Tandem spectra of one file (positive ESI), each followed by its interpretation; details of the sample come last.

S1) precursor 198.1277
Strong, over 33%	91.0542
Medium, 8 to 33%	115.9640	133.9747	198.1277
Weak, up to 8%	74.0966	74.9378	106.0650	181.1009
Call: The ion is C14H16N+. Likely class: Benzene and substituted derivatives. tR 2.0 min.
Assigned peaks: 198.1277 = precursor; 181.1009 = C14H13+ loss of NH3; 106.0650 = C7H8N+ loss of C7H8; 91.0542 = C7H7+

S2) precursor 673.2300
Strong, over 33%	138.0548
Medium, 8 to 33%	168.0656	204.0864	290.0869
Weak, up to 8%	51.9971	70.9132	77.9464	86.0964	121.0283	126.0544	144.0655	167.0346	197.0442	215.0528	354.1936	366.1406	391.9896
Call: The ion is C25H41N2O19+. Likely class: Organooxygen compounds. tR 2.2 min.
Assigned peaks: 366.1406 = C14H24NO10+; 290.0869 = C11H16NO8+; 204.0864 = C8H14NO5+; 197.0442 = C9H9O5+; 168.0656 = C8H10NO3+; 167.0346 = C8H7O4+; 144.0655 = C6H10NO3+; 138.0548 = C7H8NO2+; 126.0544 = C6H8NO2+; 121.0283 = C7H5O2+; 86.0964 = C5H12N+
Candidates for C25H42N2O20 [M+H-H2O]+, with the chance of each: beta-Neup5Gc-(2->6)-Galp-(1->4)-GlcpNAc, CC(=O)NC1C(O)OC(CO)C(OC2OC(COC3(C(=O)O)CC(O)C(NC(=O)CO)C(C(O)C(O)CO)O3)C(O)C(O)C2O)C1O (0.09); alpha-Neup5Gc-(2->3)-Galp-(1->4)-GlcNAcp, CC(=O)NC1C(O)OC(CO)C(OC2OC(CO)C(O)C(OC3(C(=O)O)CC(O)C(NC(=O)CO)C(C(O)C(O)CO)O3)C2O)C1O (0.04); not listed (0.87)

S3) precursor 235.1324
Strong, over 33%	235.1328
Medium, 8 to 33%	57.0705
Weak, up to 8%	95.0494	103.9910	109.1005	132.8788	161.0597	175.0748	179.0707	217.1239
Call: The ion is C14H19O3+. tR 2.4 min.
Assigned peaks: 235.1328 = precursor; 179.0707 = C10H11O3+ loss of C4H8; 175.0748 = C11H11O2+ loss of C3H8O; 161.0597 = C10H9O2+ loss of C4H10O; 109.1005 = C8H13+; 95.0494 = C6H7O+; 57.0705 = C4H9+

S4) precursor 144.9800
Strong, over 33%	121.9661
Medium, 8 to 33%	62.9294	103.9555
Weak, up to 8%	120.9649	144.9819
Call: Not annotated. tR 2.6 min.

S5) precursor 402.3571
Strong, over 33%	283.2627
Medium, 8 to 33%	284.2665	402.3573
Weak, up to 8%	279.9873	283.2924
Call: The ion is C23H48NO4+. tR 2.6 min.
Assigned peaks: 402.3573 = precursor; 283.2627 = C18H35O2+

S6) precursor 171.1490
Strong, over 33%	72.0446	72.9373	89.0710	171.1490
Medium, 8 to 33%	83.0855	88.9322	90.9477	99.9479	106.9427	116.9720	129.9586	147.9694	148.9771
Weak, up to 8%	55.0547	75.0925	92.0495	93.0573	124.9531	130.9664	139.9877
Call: C9H19N2O+; most likely C9H18N2O as [M+H]+. No structure assigned. tR 2.8 min.
Assigned peaks: 171.1490 = precursor; 89.0710 = C3H9N2O+ loss of C6H10; 83.0855 = C6H11+ loss of C3H8N2O; 72.0446 = C3H6NO+ loss of C6H13N; 55.0547 = C4H7+
Candidates for C9H18N2O [M+H]+, with the chance of each: 3-Cyclohexyl-1,1-dimethylurea, CN(C)C(=O)NC1CCCCC1 (0.29); not listed (0.71)

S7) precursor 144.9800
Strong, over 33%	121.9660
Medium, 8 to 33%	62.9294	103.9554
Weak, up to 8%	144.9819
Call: Unassigned. tR 5.6 min.

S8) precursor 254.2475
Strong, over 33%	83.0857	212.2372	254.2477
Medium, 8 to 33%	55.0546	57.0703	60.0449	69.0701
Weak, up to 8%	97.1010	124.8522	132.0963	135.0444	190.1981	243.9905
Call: The ion is C16H32NO+. tR 5.8 min.
Assigned peaks: 254.2477 = precursor; 212.2372 = C14H30N+ loss of C2H2O; 97.1010 = C7H13+; 83.0857 = C6H11+; 69.0701 = C5H9+; 60.0449 = C2H6NO+; 57.0703 = C4H9+; 55.0546 = C4H7+

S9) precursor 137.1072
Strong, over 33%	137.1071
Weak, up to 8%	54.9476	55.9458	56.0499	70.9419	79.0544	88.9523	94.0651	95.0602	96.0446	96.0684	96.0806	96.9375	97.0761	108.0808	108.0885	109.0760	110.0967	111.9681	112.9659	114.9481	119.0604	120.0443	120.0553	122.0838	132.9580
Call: The ion is C8H13N2+. tR 5.8 min.
Assigned peaks: 137.1071 = precursor; 122.0838 = C7H10N2+•; 110.0967 = C7H12N+ loss of HCN; 109.0760 = C6H9N2+ loss of C2H4; 108.0808 = C7H10N+ loss of CH3N; 97.0761 = C5H9N2+ loss of C3H4; 96.0806 = C6H10N+ loss of C2H3N; 95.0602 = C5H7N2+ loss of C3H6; 94.0651 = C6H8N+ loss of C2H5N; 79.0544 = C6H7+ loss of C2H6N2; 56.0499 = C3H6N+ loss of C5H7N

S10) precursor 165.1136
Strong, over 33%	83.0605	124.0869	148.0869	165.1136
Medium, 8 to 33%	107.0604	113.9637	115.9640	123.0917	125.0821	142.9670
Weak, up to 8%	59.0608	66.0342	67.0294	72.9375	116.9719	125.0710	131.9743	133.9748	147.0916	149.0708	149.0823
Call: The ion is C8H13N4+. tR 5.8 min.
Assigned peaks: 165.1136 = precursor; 149.0823 = C7H9N4+ loss of CH4; 148.0869 = C8H10N3+ loss of NH3; 125.0821 = C5H9N4+ loss of C3H4; 124.0869 = C6H10N3+ loss of C2H3N; 123.0917 = C7H11N2+ loss of CH2N2; 107.0604 = C6H7N2+ loss of C2H6N2; 83.0605 = C4H7N2+ loss of C4H6N2; 66.0342 = C4H4N+ loss of C4H9N3

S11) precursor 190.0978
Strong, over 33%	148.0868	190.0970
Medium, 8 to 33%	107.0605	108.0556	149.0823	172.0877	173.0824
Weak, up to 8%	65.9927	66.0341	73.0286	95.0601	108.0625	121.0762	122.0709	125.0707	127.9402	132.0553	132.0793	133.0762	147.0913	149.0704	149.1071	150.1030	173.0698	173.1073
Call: The ion is C10H12N3O+. tR 5.8 min.
Assigned peaks: 190.0970 = precursor; 172.0877 = C10H10N3+ loss of H2O; 149.0704 = C8H9N2O+ loss of C2H3N; 148.0868 = C8H10N3+ loss of C2H2O; 147.0913 = C9H11N2+ loss of HNCO; 133.0762 = C8H9N2+ loss of C2H3NO; 132.0553 = C7H6N3+ loss of C3H6O; 125.0707 = C6H9N2O+ loss of C4H3N; 121.0762 = C7H9N2+ loss of C3H3NO; 108.0556 = C5H6N3+ loss of C5H6O; 107.0605 = C6H7N2+ loss of C4H5NO; 95.0601 = C5H7N2+ loss of C5H5NO; 66.0341 = C4H4N+

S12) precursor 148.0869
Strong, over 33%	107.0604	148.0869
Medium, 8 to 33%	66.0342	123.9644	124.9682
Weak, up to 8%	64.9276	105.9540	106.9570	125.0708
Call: The ion is C8H10N3+. Possibly formed in the source. tR 5.8 min.
Assigned peaks: 148.0869 = precursor; 107.0604 = C6H7N2+ loss of C2H3N; 66.0342 = C4H4N+ loss of C4H6N2

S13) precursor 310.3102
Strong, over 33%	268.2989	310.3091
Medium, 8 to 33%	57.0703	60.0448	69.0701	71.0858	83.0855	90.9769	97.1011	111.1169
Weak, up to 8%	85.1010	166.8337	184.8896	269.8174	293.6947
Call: The ion is C20H40NO+. tR 5.9 min.
Assigned peaks: 310.3091 = precursor; 268.2989 = C18H38N+ loss of C2H2O; 111.1169 = C8H15+; 97.1011 = C7H13+; 85.1010 = C6H13+; 83.0855 = C6H11+; 71.0858 = C5H11+; 69.0701 = C5H9+; 60.0448 = C2H6NO+; 57.0703 = C4H9+
Candidates for C20H39NO [M+H]+, with the chance of each: N-[(Z)-octadec-9-enyl]acetamide, CCCCCCCCC=CCCCCCCCCNC(C)=O (0.30); not listed (0.70)

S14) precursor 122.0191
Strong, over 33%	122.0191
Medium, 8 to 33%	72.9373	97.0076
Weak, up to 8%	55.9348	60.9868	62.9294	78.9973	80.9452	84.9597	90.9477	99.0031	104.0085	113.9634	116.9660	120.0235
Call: Not annotated. tR 7.9 min.

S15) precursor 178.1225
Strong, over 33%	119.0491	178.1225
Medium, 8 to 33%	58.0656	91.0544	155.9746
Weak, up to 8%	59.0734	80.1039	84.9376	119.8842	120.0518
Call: The ion is C11H16NO+. Likely class: Benzene and substituted derivatives. tR 9.8 min.
Assigned peaks: 178.1225 = precursor; 119.0491 = C8H7O+ loss of C3H9N; 91.0544 = C7H7+ loss of C4H9NO; 58.0656 = C3H8N+
Candidates for C11H16NO [M]+, with the chance of each: (3-formylphenyl)methyl-trimethylazanium, C[N+](C)(C)Cc1cccc(C=O)c1 (0.18); (2-formylphenyl)methyl-trimethylazanium, C[N+](C)(C)Cc1ccccc1C=O (0.18); trimethyl(phenacyl)azanium, C[N+](C)(C)CC(=O)c1ccccc1 (0.16); (4-formylphenyl)methyl-trimethylazanium, C[N+](C)(C)Cc1ccc(C=O)cc1 (0.04); not listed (0.44)

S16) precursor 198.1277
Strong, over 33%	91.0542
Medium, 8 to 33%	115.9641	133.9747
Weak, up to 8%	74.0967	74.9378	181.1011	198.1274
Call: The ion is C14H16N+. Likely class: Benzene and substituted derivatives. tR 10.0 min.
Assigned peaks: 198.1274 = precursor; 91.0542 = C7H7+

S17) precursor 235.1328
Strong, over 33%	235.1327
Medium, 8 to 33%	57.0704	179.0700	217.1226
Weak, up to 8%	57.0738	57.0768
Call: The ion is C14H19O3+. tR 10.4 min.
Assigned peaks: 235.1327 = precursor; 217.1226 = C14H17O2+ loss of H2O; 179.0700 = C10H11O3+ loss of C4H8; 57.0704 = C4H9+

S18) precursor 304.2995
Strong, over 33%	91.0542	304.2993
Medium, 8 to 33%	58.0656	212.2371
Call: The ion is C21H38N+. Likely class: Benzene and substituted derivatives. tR 10.5 min.
Assigned peaks: 304.2993 = precursor; 212.2371 = C14H30N+ loss of C7H8; 91.0542 = C7H7+; 58.0656 = C3H8N+

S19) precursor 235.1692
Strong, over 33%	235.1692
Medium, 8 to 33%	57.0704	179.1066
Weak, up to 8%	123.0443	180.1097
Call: The ion is C15H23O2+. tR 10.5 min.
Assigned peaks: 235.1692 = precursor; 179.1066 = C11H15O2+ loss of C4H8; 57.0704 = C4H9+

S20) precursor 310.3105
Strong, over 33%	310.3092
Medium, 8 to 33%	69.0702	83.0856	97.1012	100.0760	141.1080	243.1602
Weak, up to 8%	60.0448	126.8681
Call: The ion is C20H40NO+. tR 10.6 min.
Assigned peaks: 310.3092 = precursor; 100.0760 = C5H10NO+; 97.1012 = C7H13+; 83.0856 = C6H11+; 69.0702 = C5H9+; 60.0448 = C2H6NO+
Candidates for C20H39NO [M+H]+, with the chance of each: 4-[(Z)-hexadec-9-enyl]morpholine, CCCCCCC=CCCCCCCCCN1CCOCC1 (0.19); not listed (0.81)

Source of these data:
Mass spectrometer: Q Exactive
Sample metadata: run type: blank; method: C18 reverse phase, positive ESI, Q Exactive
Title: ABX 3D Mouse Plates 17-21
